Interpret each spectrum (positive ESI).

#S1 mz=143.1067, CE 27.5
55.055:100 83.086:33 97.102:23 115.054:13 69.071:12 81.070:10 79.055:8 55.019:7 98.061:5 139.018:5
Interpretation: Ion C8H15O2+, likely [M+H]+ of C8H14O2; structure open. Confidence 0.90.
Candidates for C8H14O2 [M+H]+, with the chance of each: CCCC1CCCC(=O)O1: 0.25 | gamma-Octanolactone, CCCCC1CCC(=O)O1: 0.13 | 6,6-dimethyloxepan-2-one, CC1(C)CCCC(=O)OC1: 0.03 | none of these: 0.59
Assigned peaks: 55.019 = C3H3O+ (C5H12O lost) | 55.055 = C4H7+ (C4H8O2 lost) | 69.071 = C5H9+ (C3H6O2 lost) | 79.055 = C6H7+ (C2H8O2 lost) | 81.070 = C6H9+ (C2H6O2 lost) | 83.086 = C6H11+ (C2H4O2 lost) | 97.102 = C7H13+ (CH2O2 lost)

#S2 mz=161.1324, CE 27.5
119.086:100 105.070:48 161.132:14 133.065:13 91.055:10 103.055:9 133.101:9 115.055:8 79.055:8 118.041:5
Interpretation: Ion formula C12H17+; adduct and structure open. Confidence 1.00.
Candidates for C12H18O [M+H-H2O]+, with the chance of each: 1-ethenyl-2-methyl-5-prop-1-en-2-ylcyclohex-2-en-1-ol, C=CC1(O)CC(C(=C)C)CC=C1C: 0.13 | CC1(C)C2CC=C(C3(O)CC3)C1C2: 0.07 | 3-(6,6-dimethyl-2-bicyclo[3.1.1]hept-2-enyl)prop-2-en-1-ol, CC1(C)C2CC=C(C=CCO)C1C2: 0.04 | 4,7-dimethyl-2,3,4,4a,5,6-hexahydronaphthalen-2-ol, CC1=CC2=CC(O)CC(C)C2CC1: 0.03 | none of these: 0.73
Assigned peaks: 79.055 = C6H7+ (C6H10 lost) | 91.055 = C7H7+ (C5H10 lost) | 103.055 = C8H7+ (C4H10 lost) | 105.070 = C8H9+ (C4H8 lost) | 119.086 = C9H11+ (C3H6 lost) | 133.101 = C10H13+ (C2H4 lost) | 161.132 = C12H17+ (precursor)

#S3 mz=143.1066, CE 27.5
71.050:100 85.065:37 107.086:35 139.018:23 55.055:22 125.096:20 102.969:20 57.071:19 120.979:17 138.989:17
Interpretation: Ion formula C8H15O2+; adduct and structure open. Confidence 0.99.
Assigned peaks: 55.055 = C4H7+ (C4H8O2 lost) | 57.071 = C4H9+ (C4H6O2 lost) | 71.050 = C4H7O+ (C4H8O lost) | 85.065 = C5H9O+ (C3H6O lost) | 107.086 = C8H11+ (2 H2O lost) | 125.096 = C8H13O+ (H2O lost)

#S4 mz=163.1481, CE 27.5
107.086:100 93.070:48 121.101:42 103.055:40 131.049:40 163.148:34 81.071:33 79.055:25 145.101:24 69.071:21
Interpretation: Ion formula C12H19+; adduct and structure open. Confidence 1.00.
Assigned peaks: 69.071 = C5H9+ (C7H10 lost) | 79.055 = C6H7+ (C6H12 lost) | 81.071 = C6H9+ (C6H10 lost) | 93.070 = C7H9+ (C5H10 lost) | 107.086 = C8H11+ (C4H8 lost) | 121.101 = C9H13+ (C3H6 lost) | 163.148 = C12H19+ (precursor)

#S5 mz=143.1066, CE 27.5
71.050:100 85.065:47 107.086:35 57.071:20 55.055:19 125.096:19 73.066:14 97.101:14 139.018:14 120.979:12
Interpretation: Ion C8H15O2+, likely [M+H]+ of C8H14O2; structure open. Confidence 0.85.
Assigned peaks: 55.055 = C4H7+ (C4H8O2 lost) | 57.071 = C4H9+ (C4H6O2 lost) | 71.050 = C4H7O+ (C4H8O lost) | 73.066 = C4H9O+ (C4H6O lost) | 85.065 = C5H9O+ (C3H6O lost) | 97.101 = C7H13+ (CH2O2 lost) | 107.086 = C8H11+ (2 H2O lost) | 125.096 = C8H13O+ (H2O lost)

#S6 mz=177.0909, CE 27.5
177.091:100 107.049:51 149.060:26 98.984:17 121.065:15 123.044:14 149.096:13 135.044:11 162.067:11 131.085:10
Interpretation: Ion formula C11H13O2+; adduct and structure open. Confidence 0.99.
Assigned peaks: 107.049 = C7H7O+ (C4H6O lost) | 121.065 = C8H9O+ (C3H4O lost) | 123.044 = C7H7O2+ (C4H6 lost) | 131.085 = C10H11+ (CH2O2 lost) | 135.044 = C8H7O2+ (C3H6 lost) | 149.060 = C9H9O2+ (C2H4 lost) | 149.096 = C10H13O+ (CO lost) | 162.067 = C10H10O2+• | 177.091 = C11H13O2+ (precursor)

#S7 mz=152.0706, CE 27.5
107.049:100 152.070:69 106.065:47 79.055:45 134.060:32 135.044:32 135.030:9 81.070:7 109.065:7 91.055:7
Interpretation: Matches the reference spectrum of Norepinephrine. Formula C8H11NO3, ion [M+H-H2O]+, structure NCC(O)c1ccc(O)c(O)c1. Class: Benzenoids > Phenols.
Assigned peaks: 79.055 = C6H7+ (C2H3NO2 lost) | 81.070 = C6H9+ (C2HNO2 lost) | 91.055 = C7H7+ benzyl/tropylium | 106.065 = C7H8N+ (CH2O2 lost) | 107.049 = C7H7O+ (CH3NO lost) | 109.065 = C7H9O+ (HNCO lost) | 134.060 = C8H8NO+ (H2O lost) | 135.044 = C8H7O2+ (NH3 lost) | 152.070 = C8H10NO2+ (precursor)

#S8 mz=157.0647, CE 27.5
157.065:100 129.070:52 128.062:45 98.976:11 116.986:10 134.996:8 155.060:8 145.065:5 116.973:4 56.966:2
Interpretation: Ion formula C11H9O+; adduct and structure open. Confidence 0.99.
Assigned peaks: 128.062 = C10H8+• | 129.070 = C10H9+ (CO lost)

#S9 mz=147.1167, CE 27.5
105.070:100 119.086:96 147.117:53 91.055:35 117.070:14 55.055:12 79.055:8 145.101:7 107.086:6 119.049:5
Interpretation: Ion formula C11H15+; adduct and structure open. Confidence 1.00.
Assigned peaks: 55.055 = C4H7+ (C7H8 lost) | 79.055 = C6H7+ (C5H8 lost) | 91.055 = C7H7+ (C4H8 lost) | 105.070 = C8H9+ (C3H6 lost) | 107.086 = C8H11+ (C3H4 lost) | 117.070 = C9H9+ (C2H6 lost) | 119.086 = C9H11+ (C2H4 lost) | 147.117 = C11H15+ (precursor)

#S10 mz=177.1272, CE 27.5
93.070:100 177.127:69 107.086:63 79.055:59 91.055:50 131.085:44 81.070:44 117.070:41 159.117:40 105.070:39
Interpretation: Ion formula C12H17O+; adduct and structure open. Confidence 1.00.
Assigned peaks: 79.055 = C6H7+ (C6H10O lost) | 81.070 = C6H9+ (C6H8O lost) | 91.055 = C7H7+ (C5H10O lost) | 93.070 = C7H9+ (C5H8O lost) | 105.070 = C8H9+ (C4H8O lost) | 107.086 = C8H11+ (C4H6O lost) | 117.070 = C9H9+ (C3H8O lost) | 131.085 = C10H11+ (C2H6O lost) | 159.117 = C12H15+ (H2O lost) | 177.127 = C12H17O+ (precursor)

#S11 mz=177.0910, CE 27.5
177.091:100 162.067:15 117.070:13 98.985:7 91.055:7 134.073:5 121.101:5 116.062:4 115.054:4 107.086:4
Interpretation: Ion formula C11H13O2+; adduct and structure open. Confidence 1.00.
Assigned peaks: 91.055 = C7H7+ (C4H6O2 lost) | 107.086 = C8H11+ (C3H2O2 lost) | 115.054 = C9H7+ (C2H6O2 lost) | 116.062 = C9H8+• | 117.070 = C9H9+ (C2H4O2 lost) | 121.101 = C9H13+ (C2O2 lost) | 134.073 = C9H10O+• | 162.067 = C10H10O2+• | 177.091 = C11H13O2+ (precursor)

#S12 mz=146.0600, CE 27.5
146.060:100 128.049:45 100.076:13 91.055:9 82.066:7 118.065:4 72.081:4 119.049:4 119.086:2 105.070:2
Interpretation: Ion formula C9H8NO+; adduct and structure open. Class: Isoquinolines and derivatives. Confidence 1.00.
Assigned peaks: 91.055 = C7H7+ (C2HNO lost) | 118.065 = C8H8N+ (CO lost) | 119.049 = C8H7O+ (HCN lost) | 128.049 = C9H6N+ (H2O lost) | 146.060 = C9H8NO+ (precursor)

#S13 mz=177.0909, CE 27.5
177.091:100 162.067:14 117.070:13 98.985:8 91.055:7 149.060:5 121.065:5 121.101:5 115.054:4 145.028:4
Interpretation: Ion formula C11H13O2+; adduct and structure open. Confidence 1.00.
Assigned peaks: 91.055 = C7H7+ (C4H6O2 lost) | 115.054 = C9H7+ (C2H6O2 lost) | 117.070 = C9H9+ (C2H4O2 lost) | 121.065 = C8H9O+ (C3H4O lost) | 121.101 = C9H13+ (C2O2 lost) | 149.060 = C9H9O2+ (C2H4 lost) | 162.067 = C10H10O2+• | 177.091 = C11H13O2+ (precursor)

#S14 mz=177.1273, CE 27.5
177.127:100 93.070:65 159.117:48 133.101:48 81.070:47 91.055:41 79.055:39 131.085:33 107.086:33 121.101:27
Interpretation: Ion formula C12H17O+; adduct and structure open. Confidence 1.00.
Assigned peaks: 79.055 = C6H7+ (C6H10O lost) | 81.070 = C6H9+ (C6H8O lost) | 91.055 = C7H7+ (C5H10O lost) | 93.070 = C7H9+ (C5H8O lost) | 107.086 = C8H11+ (C4H6O lost) | 121.101 = C9H13+ (C3H4O lost) | 131.085 = C10H11+ (C2H6O lost) | 133.101 = C10H13+ (C2H4O lost) | 159.117 = C12H15+ (H2O lost) | 177.127 = C12H17O+ (precursor)

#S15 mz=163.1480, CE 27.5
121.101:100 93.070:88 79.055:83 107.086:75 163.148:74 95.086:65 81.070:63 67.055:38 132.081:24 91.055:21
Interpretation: Ion formula C12H19+; adduct and structure open. Confidence 1.00.
Assigned peaks: 67.055 = C5H7+ (C7H12 lost) | 79.055 = C6H7+ (C6H12 lost) | 81.070 = C6H9+ (C6H10 lost) | 91.055 = C7H7+ (C5H12 lost) | 93.070 = C7H9+ (C5H10 lost) | 95.086 = C7H11+ (C5H8 lost) | 107.086 = C8H11+ (C4H8 lost) | 121.101 = C9H13+ (C3H6 lost) | 163.148 = C12H19+ (precursor)

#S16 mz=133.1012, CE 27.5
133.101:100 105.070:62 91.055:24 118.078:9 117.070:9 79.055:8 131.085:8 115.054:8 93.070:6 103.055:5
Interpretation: Ion formula C10H13+; adduct and structure open. Class: Benzene and substituted derivatives. Confidence 1.00.
Assigned peaks: 79.055 = C6H7+ (C4H6 lost) | 91.055 = C7H7+ (C3H6 lost) | 93.070 = C7H9+ (C3H4 lost) | 103.055 = C8H7+ (C2H6 lost) | 105.070 = C8H9+ (C2H4 lost) | 117.070 = C9H9+ (CH4 lost) | 118.078 = C9H10+• | 133.101 = C10H13+ (precursor)

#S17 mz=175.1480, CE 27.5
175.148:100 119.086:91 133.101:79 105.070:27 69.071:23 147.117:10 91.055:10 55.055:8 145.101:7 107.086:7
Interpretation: Ion formula C13H19+; adduct and structure open. Confidence 1.00.
Candidates for C13H20O [M+H-H2O]+, with the chance of each: 2,5,5-trimethyl-1,3,6,7-tetrahydronaphthalen-2-ol, CC1(O)CC=C2C(=CCCC2(C)C)C1: 0.12 | CC1=CC2=CC(O)CC(C)(C)C2CC1 (in silico): 0.03 | none of these: 0.85
Assigned peaks: 55.055 = C4H7+ (C9H12 lost) | 69.071 = C5H9+ (C8H10 lost) | 91.055 = C7H7+ (C6H12 lost) | 105.070 = C8H9+ (C5H10 lost) | 107.086 = C8H11+ (C5H8 lost) | 119.086 = C9H11+ (C4H8 lost) | 133.101 = C10H13+ (C3H6 lost) | 145.101 = C11H13+ (C2H6 lost) | 147.117 = C11H15+ (C2H4 lost) | 175.148 = C13H19+ (precursor)

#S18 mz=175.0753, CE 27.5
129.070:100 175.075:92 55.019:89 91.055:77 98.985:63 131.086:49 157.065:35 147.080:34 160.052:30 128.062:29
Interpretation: Ion formula C11H11O2+; adduct and structure open. Confidence 1.00.
Assigned peaks: 55.019 = C3H3O+ (C8H8O lost) | 91.055 = C7H7+ (C4H4O2 lost) | 128.062 = C10H8+• | 129.070 = C10H9+ (CH2O2 lost) | 131.086 = C10H11+ (CO2 lost) | 147.080 = C10H11O+ (CO lost) | 157.065 = C11H9O+ (H2O lost) | 160.052 = C10H8O2+• | 175.075 = C11H11O2+ (precursor)

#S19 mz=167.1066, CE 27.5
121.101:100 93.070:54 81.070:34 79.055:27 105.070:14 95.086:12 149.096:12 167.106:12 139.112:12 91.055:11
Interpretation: Ion C10H15O2+, likely [M+H]+ of C10H14O2; structure open. Confidence 0.95.
Candidates for C10H14O2 [M+H]+, with the chance of each: Nepetalactone, CC1=COC(=O)C2C(C)CCC12: 0.08 | 3-propan-2-ylidene-5-prop-1-en-2-yloxolan-2-one, C=C(C)C1CC(=C(C)C)C(=O)O1: 0.08 | Mintlactone, CC1=C2CCC(C)CC2OC1=O: 0.04 | 2,4-dimethyl-3-(2-methylprop-1-enyl)-2H-furan-5-one, CC(C)=CC1=C(C)C(=O)OC1C: 0.04 | none of these: 0.76
Assigned peaks: 79.055 = C6H7+ (C4H8O2 lost) | 81.070 = C6H9+ (C4H6O2 lost) | 91.055 = C7H7+ (C3H8O2 lost) | 93.070 = C7H9+ (C3H6O2 lost) | 95.086 = C7H11+ (C3H4O2 lost) | 105.070 = C8H9+ (C2H6O2 lost) | 121.101 = C9H13+ (CH2O2 lost) | 139.112 = C9H15O+ (CO lost) | 149.096 = C10H13O+ (H2O lost) | 167.106 = C10H15O2+ (precursor)

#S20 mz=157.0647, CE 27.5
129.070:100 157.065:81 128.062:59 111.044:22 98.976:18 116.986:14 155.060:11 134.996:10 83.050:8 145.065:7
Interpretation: Ion formula C11H9O+; adduct and structure open. Confidence 0.99.
Assigned peaks: 128.062 = C10H8+• | 129.070 = C10H9+ (CO lost)

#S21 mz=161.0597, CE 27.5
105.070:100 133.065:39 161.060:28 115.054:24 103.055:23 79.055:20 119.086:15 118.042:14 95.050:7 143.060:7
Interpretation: Ion formula C10H9O2+; adduct and structure open. Confidence 1.00.
Candidates for C10H8O2 [M+H]+, with the chance of each: Viburtinal, Cc1cocc2c(C=O)ccc1-2: 0.09 | 3-methyl-1-benzofuran-7-carbaldehyde, Cc1coc2c(C=O)cccc12: 0.04 | none of these: 0.87
Assigned peaks: 79.055 = C6H7+ (C4H2O2 lost) | 95.050 = C6H7O+ (C4H2O lost) | 103.055 = C8H7+ (C2H2O2 lost) | 105.070 = C8H9+ (C2O2 lost) | 115.054 = C9H7+ (CH2O2 lost) | 118.042 = C8H6O+• | 133.065 = C9H9O+ (CO lost) | 161.060 = C10H9O2+ (precursor)

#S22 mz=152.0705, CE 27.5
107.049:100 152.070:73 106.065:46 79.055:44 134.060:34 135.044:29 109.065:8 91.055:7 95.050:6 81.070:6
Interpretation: C8H11NO3, seen as [M+H-H2O]+. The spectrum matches Norepinephrine, NCC(O)c1ccc(O)c(O)c1 (MSI level 2).
Assigned peaks: 79.055 = C6H7+ (C2H3NO2 lost) | 81.070 = C6H9+ (C2HNO2 lost) | 91.055 = C7H7+ benzyl/tropylium | 95.050 = C6H7O+ (C2H3NO lost) | 106.065 = C7H8N+ (CH2O2 lost) | 107.049 = C7H7O+ (CH3NO lost) | 109.065 = C7H9O+ (HNCO lost) | 134.060 = C8H8NO+ (H2O lost) | 135.044 = C8H7O2+ (NH3 lost) | 152.070 = C8H10NO2+ (precursor)

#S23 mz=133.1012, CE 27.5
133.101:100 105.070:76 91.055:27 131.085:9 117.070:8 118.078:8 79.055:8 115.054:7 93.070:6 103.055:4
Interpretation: Ion formula C10H13+; adduct and structure open. Class: Benzene and substituted derivatives. Confidence 1.00.
Assigned peaks: 79.055 = C6H7+ (C4H6 lost) | 91.055 = C7H7+ (C3H6 lost) | 93.070 = C7H9+ (C3H4 lost) | 103.055 = C8H7+ (C2H6 lost) | 105.070 = C8H9+ (C2H4 lost) | 117.070 = C9H9+ (CH4 lost) | 118.078 = C9H10+• | 133.101 = C10H13+ (precursor)

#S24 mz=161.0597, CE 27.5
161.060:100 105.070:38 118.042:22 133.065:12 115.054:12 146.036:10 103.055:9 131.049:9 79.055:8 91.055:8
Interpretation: Ion formula C10H9O2+; adduct and structure open. Confidence 1.00.
Assigned peaks: 79.055 = C6H7+ (C4H2O2 lost) | 91.055 = C7H7+ (C3H2O2 lost) | 103.055 = C8H7+ (C2H2O2 lost) | 105.070 = C8H9+ (C2O2 lost) | 115.054 = C9H7+ (CH2O2 lost) | 118.042 = C8H6O+• | 131.049 = C9H7O+ (CH2O lost) | 133.065 = C9H9O+ (CO lost) | 146.036 = C9H6O2+• | 161.060 = C10H9O2+ (precursor)

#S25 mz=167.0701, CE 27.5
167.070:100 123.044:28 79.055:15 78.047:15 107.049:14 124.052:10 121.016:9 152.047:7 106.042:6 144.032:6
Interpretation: Ion formula C9H11O3+; adduct and structure open. Confidence 1.00.
Assigned peaks: 78.047 = C6H6+• | 79.055 = C6H7+ (C3H4O3 lost) | 106.042 = C7H6O+• | 107.049 = C7H7O+ (C2H4O2 lost) | 123.044 = C7H7O2+ (C2H4O lost) | 124.052 = C7H8O2+• | 152.047 = C8H8O3+• | 167.070 = C9H11O3+ (precursor)

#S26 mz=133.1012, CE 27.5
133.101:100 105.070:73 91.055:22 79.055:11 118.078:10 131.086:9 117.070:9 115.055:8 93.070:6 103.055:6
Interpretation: Ion formula C10H13+; adduct and structure open. Confidence 1.00.
Assigned peaks: 79.055 = C6H7+ (C4H6 lost) | 91.055 = C7H7+ (C3H6 lost) | 93.070 = C7H9+ (C3H4 lost) | 103.055 = C8H7+ (C2H6 lost) | 105.070 = C8H9+ (C2H4 lost) | 117.070 = C9H9+ (CH4 lost) | 118.078 = C9H10+• | 133.101 = C10H13+ (precursor)

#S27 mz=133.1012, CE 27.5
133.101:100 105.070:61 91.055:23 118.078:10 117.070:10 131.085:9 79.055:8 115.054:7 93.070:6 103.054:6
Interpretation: Ion formula C10H13+; adduct and structure open. Class: Benzene and substituted derivatives. Confidence 1.00.
Assigned peaks: 79.055 = C6H7+ (C4H6 lost) | 91.055 = C7H7+ (C3H6 lost) | 93.070 = C7H9+ (C3H4 lost) | 103.054 = C8H7+ (C2H6 lost) | 105.070 = C8H9+ (C2H4 lost) | 117.070 = C9H9+ (CH4 lost) | 118.078 = C9H10+• | 133.101 = C10H13+ (precursor)

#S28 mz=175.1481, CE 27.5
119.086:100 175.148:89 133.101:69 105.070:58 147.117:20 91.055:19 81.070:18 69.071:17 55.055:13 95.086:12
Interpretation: Ion formula C13H19+; adduct and structure open. Confidence 1.00.
Candidates for C13H20O [M+H-H2O]+, with the chance of each: 2,5,5-trimethyl-1,3,6,7-tetrahydronaphthalen-2-ol, CC1(O)CC=C2C(=CCCC2(C)C)C1: 0.12 | CC1=CC2=CC(O)CC(C)(C)C2CC1 (in silico): 0.03 | none of these: 0.85
Assigned peaks: 55.055 = C4H7+ (C9H12 lost) | 69.071 = C5H9+ (C8H10 lost) | 81.070 = C6H9+ (C7H10 lost) | 91.055 = C7H7+ (C6H12 lost) | 95.086 = C7H11+ (C6H8 lost) | 105.070 = C8H9+ (C5H10 lost) | 119.086 = C9H11+ (C4H8 lost) | 133.101 = C10H13+ (C3H6 lost) | 147.117 = C11H15+ (C2H4 lost) | 175.148 = C13H19+ (precursor)

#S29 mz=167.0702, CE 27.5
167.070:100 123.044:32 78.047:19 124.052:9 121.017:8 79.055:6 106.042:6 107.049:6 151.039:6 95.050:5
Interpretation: Ion formula C9H11O3+; adduct and structure open. Confidence 1.00.
Assigned peaks: 78.047 = C6H6+• | 79.055 = C6H7+ (C3H4O3 lost) | 95.050 = C6H7O+ (C3H4O2 lost) | 106.042 = C7H6O+• | 107.049 = C7H7O+ (C2H4O2 lost) | 123.044 = C7H7O2+ (C2H4O lost) | 124.052 = C7H8O2+• | 151.039 = C8H7O3+ (CH4 lost) | 167.070 = C9H11O3+ (precursor)

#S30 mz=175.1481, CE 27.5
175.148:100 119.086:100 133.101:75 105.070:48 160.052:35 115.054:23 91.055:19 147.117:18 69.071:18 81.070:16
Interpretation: Ion formula C13H19+; adduct and structure open. Confidence 1.00.
Candidates for C13H20O [M+H-H2O]+, with the chance of each: 2,5,5-trimethyl-1,3,6,7-tetrahydronaphthalen-2-ol, CC1(O)CC=C2C(=CCCC2(C)C)C1: 0.07 | 1,4,4,7a-tetramethyl-2,4,5,7a-tetrahydro-1H-inden-2-ol, CC1C(O)C=C2C(C)(C)CC=CC21C: 0.04 | none of these: 0.89
Assigned peaks: 69.071 = C5H9+ (C8H10 lost) | 81.070 = C6H9+ (C7H10 lost) | 91.055 = C7H7+ (C6H12 lost) | 105.070 = C8H9+ (C5H10 lost) | 119.086 = C9H11+ (C4H8 lost) | 133.101 = C10H13+ (C3H6 lost) | 147.117 = C11H15+ (C2H4 lost) | 175.148 = C13H19+ (precursor)

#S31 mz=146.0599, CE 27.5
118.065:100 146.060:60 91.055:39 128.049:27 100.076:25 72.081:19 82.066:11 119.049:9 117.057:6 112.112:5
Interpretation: Ion formula C9H8NO+; adduct and structure open. Confidence 1.00.
Assigned peaks: 91.055 = C7H7+ (C2HNO lost) | 118.065 = C8H8N+ (CO lost) | 119.049 = C8H7O+ (HCN lost) | 128.049 = C9H6N+ (H2O lost) | 146.060 = C9H8NO+ (precursor)

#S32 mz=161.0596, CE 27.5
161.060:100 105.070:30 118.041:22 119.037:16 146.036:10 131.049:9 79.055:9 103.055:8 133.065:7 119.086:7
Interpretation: Ion formula C10H9O2+; adduct and structure open. Confidence 1.00.
Assigned peaks: 79.055 = C6H7+ (C4H2O2 lost) | 103.055 = C8H7+ (C2H2O2 lost) | 105.070 = C8H9+ (C2O2 lost) | 118.041 = C8H6O+• | 131.049 = C9H7O+ (CH2O lost) | 133.065 = C9H9O+ (CO lost) | 146.036 = C9H6O2+• | 161.060 = C10H9O2+ (precursor)

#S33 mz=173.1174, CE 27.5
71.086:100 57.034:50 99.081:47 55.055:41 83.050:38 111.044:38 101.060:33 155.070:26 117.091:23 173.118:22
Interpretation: Ion formula C9H17O3+; adduct and structure open. Confidence 1.00.
Assigned peaks: 55.055 = C4H7+ (C5H10O3 lost) | 57.034 = C3H5O+ (C6H12O2 lost) | 71.086 = C5H11+ (C4H6O3 lost) | 83.050 = C5H7O+ (C4H10O2 lost) | 99.081 = C6H11O+ (C3H6O2 lost) | 101.060 = C5H9O2+ (C4H8O lost) | 111.044 = C6H7O2+ (C3H10O lost) | 117.091 = C6H13O2+ (C3H4O lost) | 173.118 = C9H17O3+ (precursor)

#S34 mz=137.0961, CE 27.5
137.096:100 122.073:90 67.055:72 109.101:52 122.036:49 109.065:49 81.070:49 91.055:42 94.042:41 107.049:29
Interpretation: Ion C9H13O+, likely [M+H]+ of C9H12O; structure open. Confidence 0.96.
Candidates for C9H12O [M+H]+, with the chance of each: Mesitol, Cc1cc(C)c(O)c(C)c1: 0.40 | 2,4,4-trimethylcyclohexa-2,5-dien-1-one, CC1=CC(C)(C)C=CC1=O: 0.20 | 2,3,6-Trimethylphenol, Cc1ccc(C)c(O)c1C: 0.06 | 3,4,5-trimethylphenol, Cc1cc(O)cc(C)c1C: 0.05 | 2,3,5-trimethylphenol, Cc1cc(C)c(C)c(O)c1: 0.04 | none of these: 0.25
Assigned peaks: 67.055 = C5H7+ (C4H6O lost) | 81.070 = C6H9+ (C3H4O lost) | 91.055 = C7H7+ (C2H6O lost) | 94.042 = C6H6O+• | 107.049 = C7H7O+ (C2H6 lost) | 109.065 = C7H9O+ (C2H4 lost) | 109.101 = C8H13+ (CO lost) | 122.073 = C8H10O+• | 137.096 = C9H13O+ (precursor)

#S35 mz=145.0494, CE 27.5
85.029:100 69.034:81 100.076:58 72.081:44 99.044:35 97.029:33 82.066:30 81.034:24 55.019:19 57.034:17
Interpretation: Ion formula C6H9O4+; adduct and structure open. Confidence 1.00.
Assigned peaks: 55.019 = C3H3O+ (C3H6O3 lost) | 57.034 = C3H5O+ (C3H4O3 lost) | 69.034 = C4H5O+ (C2H4O3 lost) | 81.034 = C5H5O+ (CH2O2 + H2O lost) | 85.029 = C4H5O2+ (C2H4O2 lost) | 97.029 = C5H5O2+ (CH4O2 lost) | 99.044 = C5H7O2+ (CH2O2 lost)

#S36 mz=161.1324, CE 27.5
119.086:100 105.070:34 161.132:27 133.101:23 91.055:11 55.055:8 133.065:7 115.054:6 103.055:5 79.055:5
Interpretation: Ion formula C12H17+; adduct and structure open. Confidence 1.00.
Assigned peaks: 55.055 = C4H7+ (C8H10 lost) | 79.055 = C6H7+ (C6H10 lost) | 91.055 = C7H7+ (C5H10 lost) | 103.055 = C8H7+ (C4H10 lost) | 105.070 = C8H9+ (C4H8 lost) | 119.086 = C9H11+ (C3H6 lost) | 133.101 = C10H13+ (C2H4 lost) | 161.132 = C12H17+ (precursor)

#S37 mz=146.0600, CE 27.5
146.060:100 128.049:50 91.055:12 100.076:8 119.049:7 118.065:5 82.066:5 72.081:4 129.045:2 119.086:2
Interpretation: Ion formula C9H8NO+; adduct and structure open. Confidence 1.00.
Assigned peaks: 91.055 = C7H7+ (C2HNO lost) | 118.065 = C8H8N+ (CO lost) | 119.049 = C8H7O+ (HCN lost) | 128.049 = C9H6N+ (H2O lost) | 146.060 = C9H8NO+ (precursor)

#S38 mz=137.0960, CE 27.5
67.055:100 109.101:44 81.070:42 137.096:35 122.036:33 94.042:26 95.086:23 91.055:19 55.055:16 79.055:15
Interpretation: Ion C9H13O+, likely [M+H]+ of C9H12O; structure open. Confidence 0.93.
Candidates for C9H12O [M+H]+, with the chance of each: Mesitol, Cc1cc(C)c(O)c(C)c1: 0.40 | 2,4,4-trimethylcyclohexa-2,5-dien-1-one, CC1=CC(C)(C)C=CC1=O: 0.20 | 2,3,6-Trimethylphenol, Cc1ccc(C)c(O)c1C: 0.06 | 3,4,5-trimethylphenol, Cc1cc(O)cc(C)c1C: 0.05 | 2,3,5-trimethylphenol, Cc1cc(C)c(C)c(O)c1: 0.04 | none of these: 0.25
Assigned peaks: 55.055 = C4H7+ (C5H6O lost) | 67.055 = C5H7+ (C4H6O lost) | 79.055 = C6H7+ (C3H6O lost) | 81.070 = C6H9+ (C3H4O lost) | 91.055 = C7H7+ (C2H6O lost) | 94.042 = C6H6O+• | 95.086 = C7H11+ (C2H2O lost) | 109.101 = C8H13+ (CO lost) | 137.096 = C9H13O+ (precursor)

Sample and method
Source given for the study: Clematis chinensis
Mass spectrometer: Q Exactive
Dataset: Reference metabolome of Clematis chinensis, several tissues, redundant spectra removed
